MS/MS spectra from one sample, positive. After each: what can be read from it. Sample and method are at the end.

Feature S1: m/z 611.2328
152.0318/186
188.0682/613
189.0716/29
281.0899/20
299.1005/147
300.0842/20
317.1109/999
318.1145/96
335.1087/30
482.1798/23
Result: Ion formula C28H36N4NaO10+; adduct and structure open. Likely class: Carboxylic acids and derivatives. (p = 0.98). RT = 98 s

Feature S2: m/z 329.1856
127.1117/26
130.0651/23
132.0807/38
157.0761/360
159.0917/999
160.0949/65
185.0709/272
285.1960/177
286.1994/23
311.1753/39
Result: Likely formula C19H24N2O3 ([M+H]+, ion C19H25N2O3+). (p = 0.77). RT = 350 s

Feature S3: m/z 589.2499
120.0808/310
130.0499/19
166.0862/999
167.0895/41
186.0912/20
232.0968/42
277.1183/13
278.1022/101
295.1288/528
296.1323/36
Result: Fragments: 295.1288 C14H19N2O5+, 166.0862 C9H12NO2+, 120.0808 C8H10N+. Ion formula C28H37N4O10+; adduct and structure open. Likely class: Carboxylic acids and derivatives. (p = 1.00). RT = 98 s

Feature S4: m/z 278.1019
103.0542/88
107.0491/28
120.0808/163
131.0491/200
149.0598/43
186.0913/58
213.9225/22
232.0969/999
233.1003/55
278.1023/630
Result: Ion formula C14H16NO5+; adduct and structure open. Likely class: Carboxylic acids and derivatives. (p = 1.00). RT = 98 s

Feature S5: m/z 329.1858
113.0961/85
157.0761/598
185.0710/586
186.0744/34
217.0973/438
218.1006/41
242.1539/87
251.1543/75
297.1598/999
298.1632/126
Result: Likely formula C19H24N2O3 ([M+H]+, ion C19H25N2O3+). (p = 0.97). RT = 371 s.
Structure candidates for C19H24N2O3 [M+H]+, most likely first: CCCCCCC(=O)NC(=Cc1c[nH]c2ccccc12)C(=O)OC (in silico) 11%; none of these 89%

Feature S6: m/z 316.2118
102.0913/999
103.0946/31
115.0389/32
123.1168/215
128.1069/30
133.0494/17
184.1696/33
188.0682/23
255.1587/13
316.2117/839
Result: Fragment formulas: 123.1168 C9H15+, 102.0913 C5H12NO+. Likely formula C16H29NO5 ([M+H]+, ion C16H30NO5+). Likely class: Fatty Acyls. (p = 0.91). RT = 111 s.
Structure candidates for C16H29NO5 [M+H]+, most likely first: COC(=O)CCC(=O)OCCN1C(C)(C)CC(O)CC1(C)C 11%; CC1(C)CC(OC(=O)CCCC(=O)O)CC(C)(C)N1CCO (in silico) 3%; COC(=O)CCC(=O)OC1CC(C)(C)N(CCO)C(C)(C)C1 (in silico) 3%; none of these 83%

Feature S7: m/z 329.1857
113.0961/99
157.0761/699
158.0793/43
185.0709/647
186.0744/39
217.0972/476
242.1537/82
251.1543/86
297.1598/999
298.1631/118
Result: Fragment formulas: 297.1598 C18H21N2O2+, 157.0761 C10H9N2+. Likely formula C19H24N2O3 ([M+H]+, ion C19H25N2O3+). (p = 0.97). RT = 403 s.
Structure candidates for C19H24N2O3 [M+H]+, most likely first: CCCCCCC(=O)NC(=Cc1c[nH]c2ccccc12)C(=O)OC (in silico) 11%; none of these 89%

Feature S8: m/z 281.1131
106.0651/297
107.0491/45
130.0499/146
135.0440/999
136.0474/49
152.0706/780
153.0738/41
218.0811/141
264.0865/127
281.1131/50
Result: Likely formula C13H16N2O5 ([M+H]+, ion C13H17N2O5+). Likely class: Carboxylic acids and derivatives. (p = 1.00). RT = 42 s.
Structure candidates for C13H16N2O5 [M+H]+, most likely first: NC(CCC(=O)NC(C(=O)O)c1ccccc1)C(=O)O (in silico) 20%; none of these 80%

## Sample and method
Species: Streptomyces sp.
Mass spectrometer: Q Exactive
Time: 14 days
Method: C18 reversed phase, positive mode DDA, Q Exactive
Medium: ISP-2 agar
Material: culture extract
Extract: methanol
Dataset: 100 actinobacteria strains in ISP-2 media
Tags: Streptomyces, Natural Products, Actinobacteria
